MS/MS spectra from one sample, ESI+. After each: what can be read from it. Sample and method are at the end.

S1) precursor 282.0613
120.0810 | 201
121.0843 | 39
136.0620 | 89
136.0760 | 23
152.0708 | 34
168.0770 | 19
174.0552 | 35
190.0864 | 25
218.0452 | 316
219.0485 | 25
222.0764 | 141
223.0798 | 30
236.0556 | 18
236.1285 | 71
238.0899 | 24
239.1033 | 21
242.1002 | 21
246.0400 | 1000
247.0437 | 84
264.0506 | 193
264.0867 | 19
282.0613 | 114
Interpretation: Ion C12H12NO7+, likely [M+H]+ of C12H11NO7; structure open. RT = 39 s.
Peaks: m/z 120.0810 C8H10N+ (loss of C4H2O7); m/z 218.0452 C11H8NO4+ (loss of CH2O2 + H2O); m/z 246.0400 C12H8NO5+ (loss of 2 H2O); m/z 264.0506 C12H10NO6+ (loss of H2O); m/z 282.0613 C12H12NO7+ precursor

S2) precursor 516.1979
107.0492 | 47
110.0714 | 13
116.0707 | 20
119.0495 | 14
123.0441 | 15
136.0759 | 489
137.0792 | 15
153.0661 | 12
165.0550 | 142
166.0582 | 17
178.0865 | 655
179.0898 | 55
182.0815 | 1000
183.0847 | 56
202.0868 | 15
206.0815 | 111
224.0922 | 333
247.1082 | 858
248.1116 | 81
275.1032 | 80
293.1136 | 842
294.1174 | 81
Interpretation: Ion C25H30N3O9+, likely [M+H]+ of C25H29N3O9; structure open. Class: Carboxylic acids and derivatives. RT = 76 s.
Peaks: m/z 107.0492 C7H7O+; m/z 136.0759 C8H10NO+; m/z 165.0550 C9H9O3+; m/z 178.0865 C10H12NO2+; m/z 182.0815 C9H12NO3+; m/z 206.0815 C11H12NO3+; m/z 224.0922 C11H14NO4+; m/z 247.1082 C13H15N2O3+; m/z 275.1032 C14H15N2O4+; m/z 293.1136 C14H17N2O5+

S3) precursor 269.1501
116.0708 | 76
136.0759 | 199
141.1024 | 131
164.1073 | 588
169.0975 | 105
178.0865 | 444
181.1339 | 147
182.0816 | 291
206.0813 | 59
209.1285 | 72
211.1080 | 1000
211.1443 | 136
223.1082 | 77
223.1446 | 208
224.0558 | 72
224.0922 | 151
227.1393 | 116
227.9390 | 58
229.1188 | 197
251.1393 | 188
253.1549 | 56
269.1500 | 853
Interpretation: Ion formula probably C13H21N2O4+. RT = 77 s.
Peaks: m/z 116.0708 C5H10NO2+ (loss of C8H11NO2); m/z 136.0759 C8H10NO+ (loss of C5H11NO3); m/z 141.1024 C7H13N2O+ (loss of C6H8O3); m/z 164.1073 C10H14NO+ (loss of C3H7NO3); m/z 169.0975 C8H13N2O2+ (loss of C5H8O2); m/z 178.0865 C10H12NO2+ (loss of C3H9NO2); m/z 181.1339 C10H17N2O+ (loss of C3H4O3); m/z 182.0816 C9H12NO3+ (loss of C4H9NO); m/z 206.0813 C11H12NO3+ (loss of C2H9NO); m/z 209.1285 C11H17N2O2+ (loss of C2H4O2); m/z 211.1080 C10H15N2O3+ (loss of C3H6O); m/z 211.1443 C11H19N2O2+ (loss of C2H2O2); m/z 223.1082 C11H15N2O3+ (loss of C2H6O); m/z 223.1446 C12H19N2O2+ (loss of CH2O2); m/z 224.0922 C11H14NO4+ (loss of C2H7N); m/z 227.1393 C11H19N2O3+ (loss of C2H2O); m/z 229.1188 C10H17N2O4+ (loss of C3H4); m/z 251.1393 C13H19N2O3+ (loss of H2O); m/z 269.1500 C13H21N2O4+ precursor

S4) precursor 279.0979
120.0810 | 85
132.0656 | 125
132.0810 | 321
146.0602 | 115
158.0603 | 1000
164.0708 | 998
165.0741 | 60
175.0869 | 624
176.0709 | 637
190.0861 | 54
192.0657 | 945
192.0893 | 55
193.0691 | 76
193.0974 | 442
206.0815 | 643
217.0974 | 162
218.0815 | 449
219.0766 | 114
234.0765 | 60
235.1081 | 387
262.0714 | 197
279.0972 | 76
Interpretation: Ion C13H15N2O5+, likely [M+H]+ of C13H14N2O5; structure open. RT = 88 s.
Peaks: m/z 120.0810 C8H10N+ (loss of C5H5NO5); m/z 132.0656 C5H10NO3+ (loss of C8H5NO2); m/z 132.0810 C9H10N+ (loss of C4H5NO5); m/z 146.0602 C9H8NO+ (loss of C4H7NO4); m/z 158.0603 C10H8NO+ (loss of C3H7NO4); m/z 164.0708 C9H10NO2+ (loss of C4H5NO3); m/z 175.0869 C10H11N2O+ (loss of C3H4O4); m/z 176.0709 C10H10NO2+ (loss of C3H5NO3); m/z 190.0861 C11H12NO2+ (loss of C2H3NO3); m/z 192.0657 C10H10NO3+ (loss of C3H5NO2); m/z 193.0974 C10H13N2O2+ (loss of C3H2O3); m/z 206.0815 C11H12NO3+ (loss of C2H3NO2); m/z 217.0974 C12H13N2O2+ (loss of CH2O3); m/z 218.0815 C12H12NO3+ (loss of CH3NO2); m/z 219.0766 C11H11N2O3+ (loss of C2H4O2); m/z 234.0765 C12H12NO4+ (loss of CH3NO); m/z 235.1081 C12H15N2O3+ (loss of CO2); m/z 262.0714 C13H12NO5+ (loss of NH3); m/z 279.0972 C13H15N2O5+ precursor

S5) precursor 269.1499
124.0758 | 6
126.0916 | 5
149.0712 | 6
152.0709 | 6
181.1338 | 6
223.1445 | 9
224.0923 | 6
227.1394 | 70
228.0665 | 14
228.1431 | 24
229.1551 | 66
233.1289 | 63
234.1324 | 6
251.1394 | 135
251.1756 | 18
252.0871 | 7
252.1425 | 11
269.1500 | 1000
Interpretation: Ion C13H21N2O4+, likely [M+H]+ of C13H20N2O4; structure open. RT = 117 s.
Peaks: m/z 124.0758 C7H10NO+ (loss of C6H11NO3); m/z 149.0712 C8H9N2O+ (loss of C5H12O3); m/z 152.0709 C8H10NO2+ (loss of C5H11NO2); m/z 181.1338 C10H17N2O+ (loss of C3H4O3); m/z 223.1445 C12H19N2O2+ (loss of CH2O2); m/z 224.0923 C11H14NO4+ (loss of C2H7N); m/z 227.1394 C11H19N2O3+ (loss of C2H2O); m/z 233.1289 C13H17N2O2+ (loss of 2 H2O); m/z 251.1394 C13H19N2O3+ (loss of H2O); m/z 269.1500 C13H21N2O4+ precursor
Structure candidates for C13H20N2O4 [M+H]+, most likely first: Cladosin F, CC(C)=C1NC(=O)C(C(=N)CC(O)CC(C)O)=C1O, p=0.17; CC(=O)NC(CCCCNCc1ccco1)C(=O)O, p=0.05; Cc1ncc(CO)c(CNC(C(=O)O)C(C)C)c1O, p=0.04; other, p=0.74

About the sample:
Source: Chitinophaga sp. YR627
Instrument: Q Exactive
Strain: Chitinophaga sp. YR627
Method: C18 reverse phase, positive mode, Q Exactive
Extract: methanol-water (1:1)
Medium: R2A
Material: culture supernatant
Dataset: Populus trees 153 microbial isolates
